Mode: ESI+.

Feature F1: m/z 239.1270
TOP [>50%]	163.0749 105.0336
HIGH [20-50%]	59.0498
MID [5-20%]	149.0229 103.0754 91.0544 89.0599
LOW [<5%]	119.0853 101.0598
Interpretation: Ion C13H19O4+, likely [M+H]+ of C13H18O4; structure open. Confidence 0.98. RT 7.4 min.
Chance of each structure for C13H18O4 [M+H]+: 14% 2-[2-(2-methoxyethoxy)ethoxy]-1-phenylethanone, COCCOCCOCC(=O)c1ccccc1; 9% 1-(2-hydroxypropoxy)propan-2-yl benzoate, CC(O)COCC(C)OC(=O)c1ccccc1; 77% not listed
Annotated peaks: m/z 163.0749 C10H11O2+ loss of C3H8O2; m/z 119.0853 C9H11+; m/z 105.0336 C7H5O+; m/z 103.0754 C5H11O2+; m/z 101.0598 C5H9O2+; m/z 91.0544 C7H7+; m/z 89.0599 C4H9O2+; m/z 59.0498 C3H7O+

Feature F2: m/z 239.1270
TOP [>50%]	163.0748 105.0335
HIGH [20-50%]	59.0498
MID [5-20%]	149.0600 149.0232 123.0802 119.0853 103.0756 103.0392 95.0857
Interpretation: Ion C13H19O4+, likely [M+H]+ of C13H18O4; structure open. Confidence 0.97. RT 7.7 min.
Chance of each structure for C13H18O4 [M+H]+: 14% 2-[2-(2-methoxyethoxy)ethoxy]-1-phenylethanone, COCCOCCOCC(=O)c1ccccc1; 9% 1-(2-hydroxypropoxy)propan-2-yl benzoate, CC(O)COCC(C)OC(=O)c1ccccc1; 77% not listed
Annotated peaks: m/z 163.0748 C10H11O2+ loss of C3H8O2; m/z 149.0600 C9H9O2+ loss of C4H10O2; m/z 123.0802 C8H11O+; m/z 119.0853 C9H11+; m/z 105.0335 C7H5O+; m/z 103.0756 C5H11O2+; m/z 103.0392 C4H7O3+; m/z 95.0857 C7H11+; m/z 59.0498 C3H7O+

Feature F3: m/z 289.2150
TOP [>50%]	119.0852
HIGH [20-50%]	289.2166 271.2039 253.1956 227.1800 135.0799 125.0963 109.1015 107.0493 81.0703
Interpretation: Composition C19H29O2+; not identified further. Confidence 1.00. RT 8.2 min.
Annotated peaks: m/z 289.2166 C19H29O2+ precursor; m/z 271.2039 C19H27O+ loss of H2O; m/z 253.1956 C19H25+ loss of 2 H2O; m/z 227.1800 C17H23+ loss of C2H6O2; m/z 135.0799 C9H11O+; m/z 125.0963 C8H13O+; m/z 119.0852 C9H11+; m/z 109.1015 C8H13+; m/z 107.0493 C7H7O+; m/z 81.0703 C6H9+

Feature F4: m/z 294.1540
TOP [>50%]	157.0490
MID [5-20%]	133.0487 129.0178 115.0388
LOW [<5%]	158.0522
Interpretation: Neutral formula C12H20O7 ([M+NH4]+); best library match Triethyl citrate, SMILES CCOC(=O)CC(O)(CC(=O)OCC)C(=O)OCC. Belongs to Organic acids and derivatives > Carboxylic acids and derivatives. RT 7.6 min.
Annotated peaks: m/z 157.0490 C7H9O4+; m/z 133.0487 C5H9O4+; m/z 129.0178 C5H5O4+; m/z 115.0388 C5H7O3+

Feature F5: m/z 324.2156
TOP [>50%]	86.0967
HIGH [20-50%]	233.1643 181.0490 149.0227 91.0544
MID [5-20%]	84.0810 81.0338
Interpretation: Composition C18H30NO4+; not identified further. Likely class: Benzene and substituted derivatives. Confidence 0.98. RT 7.7 min.
Annotated peaks: m/z 181.0490 C9H9O4+; m/z 149.0227 C8H5O3+; m/z 91.0544 C7H7+; m/z 81.0338 C5H5O+

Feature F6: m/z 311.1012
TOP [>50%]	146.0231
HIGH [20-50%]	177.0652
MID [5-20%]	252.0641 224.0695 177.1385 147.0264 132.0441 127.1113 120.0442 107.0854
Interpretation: Formula C17H14N2O4, ion [M+H]+. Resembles Cyclopenol (CN1C(=O)c2ccccc2NC(=O)C12OC2c1cccc(O)c1) but not peak for peak; possibly an isomer. Compound class: Benzodiazepines. RT 8.1 min.
Annotated peaks: m/z 252.0641 C15H10NO3+ loss of C2H5NO; m/z 224.0695 C14H10NO2+ loss of C3H5NO2; m/z 177.0652 C9H9N2O2+; m/z 132.0441 C8H6NO+; m/z 120.0442 C7H6NO+

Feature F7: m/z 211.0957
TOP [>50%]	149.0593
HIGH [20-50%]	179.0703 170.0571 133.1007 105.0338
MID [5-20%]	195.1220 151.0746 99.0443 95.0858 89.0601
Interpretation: Ion C11H15O4+, likely [M+H]+ of C11H14O4; structure open. Confidence 0.98. RT 7.5 min.
Chance of each structure for C11H14O4 [M+H]+: 21% 2-(methoxymethoxy)ethyl benzoate, COCOCCOC(=O)c1ccccc1; 16% 2-(2-Hydroxyethoxy)ethyl benzoate, O=C(OCCOCCO)c1ccccc1; 63% not listed
Annotated peaks: m/z 179.0703 C10H11O3+ loss of CH4O; m/z 170.0571 C8H10O4+•; m/z 151.0746 C9H11O2+ loss of C2H4O2; m/z 149.0593 C9H9O2+ loss of C2H6O2; m/z 133.1007 C10H13+ loss of CH2O4; m/z 105.0338 C7H5O+; m/z 99.0443 C5H7O2+; m/z 95.0858 C7H11+; m/z 89.0601 C4H9O2+

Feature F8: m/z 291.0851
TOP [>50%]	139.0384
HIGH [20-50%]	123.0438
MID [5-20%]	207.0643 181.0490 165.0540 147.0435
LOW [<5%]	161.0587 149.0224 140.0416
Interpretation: Putatively epicatechin (C15H14O6, [M+H]+): Oc1cc(O)c2c(c1)OC(c1ccc(O)c(O)c1)C(O)C2 Alternative with the same formula: 3`,4,4`,5,7-Pentahydroxyflavan (Oc1cc(O)c2c(c1)OC(c1ccc(O)c(O)c1)CC2O). Class: Flavonoids. RT 7.3 min.
Annotated peaks: m/z 207.0643 C11H11O4+ loss of C4H4O2; m/z 181.0490 C9H9O4+; m/z 165.0540 C9H9O3+; m/z 161.0587 C10H9O2+; m/z 147.0435 C9H7O2+; m/z 139.0384 C7H7O3+; m/z 123.0438 C7H7O2+

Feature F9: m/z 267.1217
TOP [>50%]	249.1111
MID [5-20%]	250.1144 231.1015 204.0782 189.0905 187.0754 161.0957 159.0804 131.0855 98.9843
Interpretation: Ion C14H19O5+, likely [M+H]+ of C14H18O5; structure open. Confidence 0.94. RT 7.4 min.
Annotated peaks: m/z 249.1111 C14H17O4+ loss of H2O; m/z 231.1015 C14H15O3+ loss of 2 H2O; m/z 189.0905 C12H13O2+ loss of C2H6O3; m/z 187.0754 C12H11O2+ loss of C2H8O3; m/z 161.0957 C11H13O+; m/z 159.0804 C11H11O+; m/z 131.0855 C10H11+

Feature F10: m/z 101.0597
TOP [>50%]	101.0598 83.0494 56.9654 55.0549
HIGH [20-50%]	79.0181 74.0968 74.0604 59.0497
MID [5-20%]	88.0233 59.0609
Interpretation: Composition C5H9O2+; not identified further. Possibly formed in the source. Confidence 1.00. RT 7.4 min.
Annotated peaks: m/z 101.0598 C5H9O2+ precursor; m/z 83.0494 C5H7O+ loss of H2O; m/z 59.0497 C3H7O+ loss of C2H2O; m/z 55.0549 C4H7+ loss of CH2O2

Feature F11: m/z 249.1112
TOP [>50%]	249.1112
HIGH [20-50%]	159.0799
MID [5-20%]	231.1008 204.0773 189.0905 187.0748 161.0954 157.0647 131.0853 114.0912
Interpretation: Composition C14H17O4+; not identified further. Confidence 1.00. RT 7.6 min.
Annotated peaks: m/z 249.1112 C14H17O4+ precursor; m/z 231.1008 C14H15O3+ loss of H2O; m/z 204.0773 C12H12O3+•; m/z 189.0905 C12H13O2+ loss of C2H4O2; m/z 187.0748 C12H11O2+ loss of C2H6O2; m/z 161.0954 C11H13O+ loss of C3H4O3; m/z 159.0799 C11H11O+ loss of C3H6O3; m/z 157.0647 C11H9O+ loss of C3H8O3; m/z 131.0853 C10H11+

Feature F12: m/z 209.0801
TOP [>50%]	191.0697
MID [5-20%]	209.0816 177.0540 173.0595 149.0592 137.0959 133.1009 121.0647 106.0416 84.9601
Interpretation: Composition C11H13O4+; not identified further. Confidence 1.00. RT 8.2 min.
Annotated peaks: m/z 209.0816 C11H13O4+ precursor; m/z 191.0697 C11H11O3+ loss of H2O; m/z 177.0540 C10H9O3+ loss of CH4O; m/z 173.0595 C11H9O2+ loss of 2 H2O; m/z 149.0592 C9H9O2+ loss of C2H4O2; m/z 137.0959 C9H13O+ loss of C2O3; m/z 121.0647 C8H9O+ loss of C3H4O3

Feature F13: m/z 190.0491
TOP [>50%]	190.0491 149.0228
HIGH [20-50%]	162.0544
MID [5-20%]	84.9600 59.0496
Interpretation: Composition C10H8NO3+; not identified further. Confidence 0.99. RT 7.4 min.
Annotated peaks: m/z 190.0491 C10H8NO3+ precursor; m/z 162.0544 C9H8NO2+ loss of CO; m/z 149.0228 C8H5O3+ loss of C2H3N

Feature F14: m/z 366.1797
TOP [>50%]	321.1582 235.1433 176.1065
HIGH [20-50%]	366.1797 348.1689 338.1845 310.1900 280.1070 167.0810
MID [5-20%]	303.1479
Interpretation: Putatively Brevianamide A (C21H23N3O3, [M+H]+): CC1(C)C2CC34CCCN3C(=O)C2(CC12Nc1ccccc1C2=O)NC4=O. RT 8.1 min.
Annotated peaks: m/z 366.1797 C21H24N3O3+ precursor; m/z 348.1689 C21H22N3O2+ loss of H2O; m/z 338.1845 C20H24N3O2+ loss of CO; m/z 321.1582 C20H21N2O2+ loss of CH3NO; m/z 310.1900 C19H24N3O+ loss of C2O2; m/z 303.1479 C20H19N2O+ loss of CH5NO2; m/z 280.1070 C16H14N3O2+ loss of C5H10O; m/z 235.1433 C13H19N2O2+; m/z 176.1065 C11H14NO+; m/z 167.0810 C8H11N2O2+

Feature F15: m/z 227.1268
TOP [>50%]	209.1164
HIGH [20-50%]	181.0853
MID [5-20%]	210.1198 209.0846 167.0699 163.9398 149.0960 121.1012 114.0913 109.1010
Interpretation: Ion C12H19O4+, likely [M+H]+ of C12H18O4; structure open. Confidence 0.97. RT 7.9 min.
Annotated peaks: m/z 209.1164 C12H17O3+ loss of H2O; m/z 181.0853 C10H13O3+ loss of C2H6O; m/z 167.0699 C9H11O3+ loss of C3H8O; m/z 149.0960 C10H13O+ loss of C2H6O3; m/z 121.1012 C9H13+; m/z 109.1010 C8H13+

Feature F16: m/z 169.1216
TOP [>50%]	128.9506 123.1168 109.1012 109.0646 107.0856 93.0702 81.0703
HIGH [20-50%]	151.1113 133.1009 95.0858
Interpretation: Ion C10H17O2+, likely [M+H]+ of C10H16O2; structure open. Confidence 0.96. RT 7.7 min.
Annotated peaks: m/z 151.1113 C10H15O+ loss of H2O; m/z 133.1009 C10H13+ loss of 2 H2O; m/z 123.1168 C9H15+ loss of CH2O2; m/z 109.1012 C8H13+ loss of C2H4O2; m/z 109.0646 C7H9O+ loss of C3H8O; m/z 107.0856 C8H11+ loss of C2H6O2; m/z 95.0858 C7H11+ loss of C3H6O2; m/z 93.0702 C7H9+ loss of C3H8O2; m/z 81.0703 C6H9+ loss of C4H8O2

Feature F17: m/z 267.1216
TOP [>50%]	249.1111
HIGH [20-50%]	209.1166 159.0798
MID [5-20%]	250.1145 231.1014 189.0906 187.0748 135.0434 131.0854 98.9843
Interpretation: Ion C14H19O5+, likely [M+H]+ of C14H18O5; structure open. Confidence 0.90. RT 7.8 min.
Annotated peaks: m/z 249.1111 C14H17O4+ loss of H2O; m/z 231.1014 C14H15O3+ loss of 2 H2O; m/z 209.1166 C12H17O3+ loss of C2H2O2; m/z 189.0906 C12H13O2+ loss of C2H6O3; m/z 187.0748 C12H11O2+ loss of C2H8O3; m/z 159.0798 C11H11O+; m/z 135.0434 C8H7O2+; m/z 131.0854 C10H11+

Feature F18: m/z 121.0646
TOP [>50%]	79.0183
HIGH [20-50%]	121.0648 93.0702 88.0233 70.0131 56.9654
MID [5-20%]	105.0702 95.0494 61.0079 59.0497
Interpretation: Composition C8H9O+; not identified further. Confidence 0.97. RT 8.2 min.
Annotated peaks: m/z 121.0648 C8H9O+ precursor; m/z 95.0494 C6H7O+ loss of C2H2; m/z 93.0702 C7H9+ loss of CO; m/z 79.0183 C5H3O+ loss of C3H6

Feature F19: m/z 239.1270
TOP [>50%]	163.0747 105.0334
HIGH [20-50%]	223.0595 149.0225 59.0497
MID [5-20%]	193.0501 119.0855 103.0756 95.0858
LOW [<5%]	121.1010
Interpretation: Ion C13H19O4+, likely [M+H]+ of C13H18O4; structure open. Confidence 0.96. RT 7.9 min.
Chance of each structure for C13H18O4 [M+H]+: 14% 2-[2-(2-methoxyethoxy)ethoxy]-1-phenylethanone, COCCOCCOCC(=O)c1ccccc1; 9% 1-(2-hydroxypropoxy)propan-2-yl benzoate, CC(O)COCC(C)OC(=O)c1ccccc1; 77% not listed
Annotated peaks: m/z 163.0747 C10H11O2+ loss of C3H8O2; m/z 121.1010 C9H13+; m/z 119.0855 C9H11+; m/z 105.0334 C7H5O+; m/z 103.0756 C5H11O2+; m/z 95.0858 C7H11+; m/z 59.0497 C3H7O+

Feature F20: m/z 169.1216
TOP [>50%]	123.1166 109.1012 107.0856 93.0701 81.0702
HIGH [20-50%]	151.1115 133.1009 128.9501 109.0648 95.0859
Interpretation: Ion C10H17O2+, likely [M+H]+ of C10H16O2; structure open. Confidence 0.94. RT 7.5 min.
Annotated peaks: m/z 151.1115 C10H15O+ loss of H2O; m/z 133.1009 C10H13+ loss of 2 H2O; m/z 123.1166 C9H15+ loss of CH2O2; m/z 109.1012 C8H13+ loss of C2H4O2; m/z 109.0648 C7H9O+ loss of C3H8O; m/z 107.0856 C8H11+ loss of C2H6O2; m/z 95.0859 C7H11+ loss of C3H6O2; m/z 93.0701 C7H9+ loss of C3H8O2; m/z 81.0702 C6H9+ loss of C4H8O2

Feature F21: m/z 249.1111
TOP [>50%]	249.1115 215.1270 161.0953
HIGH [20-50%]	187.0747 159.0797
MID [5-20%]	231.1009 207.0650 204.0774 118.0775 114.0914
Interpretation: Composition C14H17O4+; not identified further. Confidence 1.00. RT 8.0 min.
Annotated peaks: m/z 249.1115 C14H17O4+ precursor; m/z 231.1009 C14H15O3+ loss of H2O; m/z 207.0650 C11H11O4+ loss of C3H6; m/z 204.0774 C12H12O3+•; m/z 187.0747 C12H11O2+ loss of C2H6O2; m/z 161.0953 C11H13O+ loss of C3H4O3; m/z 159.0797 C11H11O+ loss of C3H6O3; m/z 118.0775 C9H10+•

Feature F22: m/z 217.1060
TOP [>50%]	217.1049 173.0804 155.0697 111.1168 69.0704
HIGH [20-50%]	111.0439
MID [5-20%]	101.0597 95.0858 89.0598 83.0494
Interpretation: Unknown. RT 7.9 min.

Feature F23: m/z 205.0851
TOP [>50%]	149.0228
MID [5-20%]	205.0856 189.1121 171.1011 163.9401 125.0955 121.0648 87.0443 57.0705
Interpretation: Composition C12H13O3+; not identified further. Confidence 1.00. RT 8.0 min.
Annotated peaks: m/z 205.0856 C12H13O3+ precursor; m/z 149.0228 C8H5O3+ loss of C4H8; m/z 121.0648 C8H9O+ loss of C4H4O2; m/z 87.0443 C4H7O2+; m/z 57.0705 C4H9+

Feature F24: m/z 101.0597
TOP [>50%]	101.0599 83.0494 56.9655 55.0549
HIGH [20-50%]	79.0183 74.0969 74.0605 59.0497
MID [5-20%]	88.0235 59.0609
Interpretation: Composition C5H9O2+; not identified further. Possibly formed in the source. Confidence 0.97. RT 7.6 min.
Annotated peaks: m/z 101.0599 C5H9O2+ precursor; m/z 83.0494 C5H7O+ loss of H2O; m/z 59.0497 C3H7O+ loss of C2H2O; m/z 55.0549 C4H7+ loss of CH2O2

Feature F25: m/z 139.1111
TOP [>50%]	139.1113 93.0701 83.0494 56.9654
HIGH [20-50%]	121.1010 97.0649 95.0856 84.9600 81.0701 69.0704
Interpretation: Composition C9H15O+; not identified further. Possibly formed in the source. Confidence 1.00. RT 7.7 min.
Annotated peaks: m/z 139.1113 C9H15O+ precursor; m/z 121.1010 C9H13+ loss of H2O; m/z 97.0649 C6H9O+ loss of C3H6; m/z 95.0856 C7H11+ loss of C2H4O; m/z 93.0701 C7H9+ loss of C2H6O; m/z 83.0494 C5H7O+ loss of C4H8; m/z 81.0701 C6H9+ loss of C3H6O; m/z 69.0704 C5H9+ loss of C4H6O

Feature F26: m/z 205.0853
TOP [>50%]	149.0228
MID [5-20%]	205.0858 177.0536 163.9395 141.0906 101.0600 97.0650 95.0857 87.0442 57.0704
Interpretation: Composition C12H13O3+; not identified further. Confidence 1.00. RT 7.5 min.
Annotated peaks: m/z 205.0858 C12H13O3+ precursor; m/z 177.0536 C10H9O3+ loss of C2H4; m/z 149.0228 C8H5O3+ loss of C4H8; m/z 101.0600 C5H9O2+; m/z 97.0650 C6H9O+; m/z 87.0442 C4H7O2+; m/z 57.0704 C4H9+

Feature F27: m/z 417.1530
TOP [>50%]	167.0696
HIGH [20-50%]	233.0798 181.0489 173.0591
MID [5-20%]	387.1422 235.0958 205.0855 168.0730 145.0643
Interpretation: Composition C22H25O8+; not identified further. Likely class: Furanoid lignans. Confidence 0.99. RT 7.9 min.
Chance of each structure for C22H26O9 [M+H-H2O]+: 34% Ciwujiatone, COc1cc(C(=O)C2COC(c3cc(OC)c(O)c(OC)c3)C2CO)cc(OC)c1O; 66% not listed
Annotated peaks: m/z 387.1422 C21H23O7+ loss of CH2O; m/z 235.0958 C13H15O4+; m/z 233.0798 C13H13O4+; m/z 205.0855 C12H13O3+; m/z 181.0489 C9H9O4+; m/z 173.0591 C11H9O2+; m/z 167.0696 C9H11O3+; m/z 145.0643 C10H9O+

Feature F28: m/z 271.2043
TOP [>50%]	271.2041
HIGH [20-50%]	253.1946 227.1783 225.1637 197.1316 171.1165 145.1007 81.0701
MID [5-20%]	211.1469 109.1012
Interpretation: Composition C19H27O+; not identified further. Confidence 1.00. RT 8.1 min.
Annotated peaks: m/z 271.2041 C19H27O+ precursor; m/z 253.1946 C19H25+ loss of H2O; m/z 227.1783 C17H23+ loss of C2H4O; m/z 225.1637 C17H21+ loss of C2H6O; m/z 211.1469 C16H19+ loss of C3H8O; m/z 197.1316 C15H17+ loss of C4H10O; m/z 171.1165 C13H15+; m/z 145.1007 C11H13+; m/z 109.1012 C8H13+; m/z 81.0701 C6H9+

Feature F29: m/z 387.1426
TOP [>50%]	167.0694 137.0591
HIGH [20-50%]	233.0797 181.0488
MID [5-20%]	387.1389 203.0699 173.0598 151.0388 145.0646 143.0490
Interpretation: Composition C21H23O7+; not identified further. Confidence 1.00. RT 8.0 min.
Annotated peaks: m/z 387.1389 C21H23O7+ precursor; m/z 233.0797 C13H13O4+; m/z 203.0699 C12H11O3+; m/z 181.0488 C9H9O4+; m/z 173.0598 C11H9O2+; m/z 167.0694 C9H11O3+; m/z 151.0388 C8H7O3+; m/z 145.0646 C10H9O+; m/z 143.0490 C10H7O+; m/z 137.0591 C8H9O2+

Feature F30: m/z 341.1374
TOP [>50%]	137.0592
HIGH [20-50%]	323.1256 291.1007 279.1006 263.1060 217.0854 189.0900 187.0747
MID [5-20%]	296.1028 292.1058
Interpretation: Composition C20H21O5+; not identified further. Confidence 1.00. RT 7.7 min.
Annotated peaks: m/z 323.1256 C20H19O4+ loss of H2O; m/z 296.1028 C18H16O4+•; m/z 291.1007 C19H15O3+ loss of CH6O2; m/z 279.1006 C18H15O3+ loss of C2H6O2; m/z 263.1060 C18H15O2+ loss of C2H6O3; m/z 217.0854 C13H13O3+; m/z 189.0900 C12H13O2+; m/z 187.0747 C12H11O2+; m/z 137.0592 C8H9O2+

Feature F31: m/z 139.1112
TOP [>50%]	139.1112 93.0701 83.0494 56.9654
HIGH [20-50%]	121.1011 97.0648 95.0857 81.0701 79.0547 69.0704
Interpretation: Composition C9H15O+; not identified further. Confidence 1.00. RT 8.1 min.
Annotated peaks: m/z 139.1112 C9H15O+ precursor; m/z 121.1011 C9H13+ loss of H2O; m/z 97.0648 C6H9O+ loss of C3H6; m/z 95.0857 C7H11+ loss of C2H4O; m/z 93.0701 C7H9+ loss of C2H6O; m/z 83.0494 C5H7O+ loss of C4H8; m/z 81.0701 C6H9+ loss of C3H6O; m/z 79.0547 C6H7+ loss of C3H8O; m/z 69.0704 C5H9+ loss of C4H6O

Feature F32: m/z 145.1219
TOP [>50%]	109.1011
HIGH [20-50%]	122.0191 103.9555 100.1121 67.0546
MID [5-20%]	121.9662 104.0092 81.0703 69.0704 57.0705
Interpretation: Ion C8H17O2+, likely [M+H]+ of C8H16O2; structure open. Confidence 0.96. RT 7.5 min.
Annotated peaks: m/z 109.1011 C8H13+ loss of 2 H2O; m/z 81.0703 C6H9+ loss of C2H8O2; m/z 69.0704 C5H9+ loss of C3H8O2; m/z 67.0546 C5H7+ loss of C3H10O2; m/z 57.0705 C4H9+ loss of C4H8O2

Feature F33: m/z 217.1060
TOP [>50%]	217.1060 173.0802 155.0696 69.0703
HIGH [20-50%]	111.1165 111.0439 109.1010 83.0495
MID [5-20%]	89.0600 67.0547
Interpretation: Composition C10H17O5+; not identified further. Confidence 0.93. RT 8.2 min.
Annotated peaks: m/z 217.1060 C10H17O5+ precursor; m/z 173.0802 C8H13O4+ loss of C2H4O; m/z 155.0696 C8H11O3+ loss of C2H6O2; m/z 111.1165 C8H15+; m/z 111.0439 C6H7O2+; m/z 109.1010 C8H13+; m/z 89.0600 C4H9O2+; m/z 83.0495 C5H7O+; m/z 69.0703 C5H9+; m/z 67.0547 C5H7+

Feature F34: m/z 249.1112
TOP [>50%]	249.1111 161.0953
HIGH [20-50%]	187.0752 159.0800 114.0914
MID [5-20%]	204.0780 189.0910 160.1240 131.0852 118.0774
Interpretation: Composition C14H17O4+; not identified further. Confidence 1.00. RT 7.4 min.
Chance of each structure for C14H16O4 [M+H]+: 10% COC(=O)C1(C)CCc2cc(OC)ccc2C1=O; 90% not listed
Annotated peaks: m/z 249.1111 C14H17O4+ precursor; m/z 204.0780 C12H12O3+•; m/z 189.0910 C12H13O2+ loss of C2H4O2; m/z 187.0752 C12H11O2+ loss of C2H6O2; m/z 161.0953 C11H13O+ loss of C3H4O3; m/z 160.1240 C12H16+•; m/z 159.0800 C11H11O+ loss of C3H6O3; m/z 131.0852 C10H11+; m/z 118.0774 C9H10+•

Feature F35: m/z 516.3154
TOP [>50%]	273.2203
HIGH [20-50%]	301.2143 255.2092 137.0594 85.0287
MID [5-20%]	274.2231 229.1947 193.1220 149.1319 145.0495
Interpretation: Ion C26H46NO9+, likely [M+NH4]+ of C26H42O9; structure open. Likely class: Prenol lipids. Confidence 0.96. RT 7.9 min.
Annotated peaks: m/z 273.2203 C19H29O+; m/z 255.2092 C19H27+; m/z 229.1947 C17H25+; m/z 193.1220 C12H17O2+; m/z 149.1319 C11H17+; m/z 145.0495 C6H9O4+; m/z 137.0594 C8H9O2+; m/z 85.0287 C4H5O2+

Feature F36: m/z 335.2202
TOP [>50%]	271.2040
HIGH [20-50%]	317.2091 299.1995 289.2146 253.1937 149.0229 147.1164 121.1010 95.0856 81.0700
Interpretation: Composition C20H31O4+; not identified further. Confidence 1.00. RT 8.1 min.
Annotated peaks: m/z 317.2091 C20H29O3+ loss of H2O; m/z 299.1995 C20H27O2+ loss of 2 H2O; m/z 289.2146 C19H29O2+ loss of CH2O2; m/z 271.2040 C19H27O+ loss of CH2O2 + H2O; m/z 253.1937 C19H25+ loss of CH6O4; m/z 149.0229 C8H5O3+; m/z 147.1164 C11H15+; m/z 121.1010 C9H13+; m/z 95.0856 C7H11+; m/z 81.0700 C6H9+

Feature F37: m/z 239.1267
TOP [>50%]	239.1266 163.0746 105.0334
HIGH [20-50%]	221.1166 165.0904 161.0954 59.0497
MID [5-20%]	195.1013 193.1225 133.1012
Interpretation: Ion C13H19O4+, likely [M+H]+ of C13H18O4; structure open. Confidence 0.94. RT 8.1 min.
Annotated peaks: m/z 239.1266 C13H19O4+ precursor; m/z 221.1166 C13H17O3+ loss of H2O; m/z 195.1013 C11H15O3+ loss of C2H4O; m/z 193.1225 C12H17O2+ loss of CH2O2; m/z 165.0904 C10H13O2+ loss of C3H6O2; m/z 163.0746 C10H11O2+ loss of C3H8O2; m/z 161.0954 C11H13O+ loss of C2H6O3; m/z 133.1012 C10H13+; m/z 105.0334 C7H5O+; m/z 59.0497 C3H7O+

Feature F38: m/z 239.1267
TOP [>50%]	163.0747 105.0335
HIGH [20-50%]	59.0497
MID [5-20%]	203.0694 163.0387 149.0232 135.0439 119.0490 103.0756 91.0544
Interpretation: Ion C13H19O4+, likely [M+H]+ of C13H18O4; structure open. Confidence 0.97. RT 7.6 min.
Chance of each structure for C13H18O4 [M+H]+: 14% 2-[2-(2-methoxyethoxy)ethoxy]-1-phenylethanone, COCCOCCOCC(=O)c1ccccc1; 9% 1-(2-hydroxypropoxy)propan-2-yl benzoate, CC(O)COCC(C)OC(=O)c1ccccc1; 77% not listed
Annotated peaks: m/z 163.0747 C10H11O2+ loss of C3H8O2; m/z 135.0439 C8H7O2+; m/z 119.0490 C8H7O+; m/z 105.0335 C7H5O+; m/z 103.0756 C5H11O2+; m/z 91.0544 C7H7+; m/z 59.0497 C3H7O+

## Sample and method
The study covers: Bacteria, Fungi
MS platform: Q Exactive Plus
Study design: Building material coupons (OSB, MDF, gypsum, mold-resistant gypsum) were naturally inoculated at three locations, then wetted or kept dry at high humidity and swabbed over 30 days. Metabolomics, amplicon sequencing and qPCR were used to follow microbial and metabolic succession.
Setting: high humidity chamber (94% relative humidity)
Material: building material coupon swab
Study: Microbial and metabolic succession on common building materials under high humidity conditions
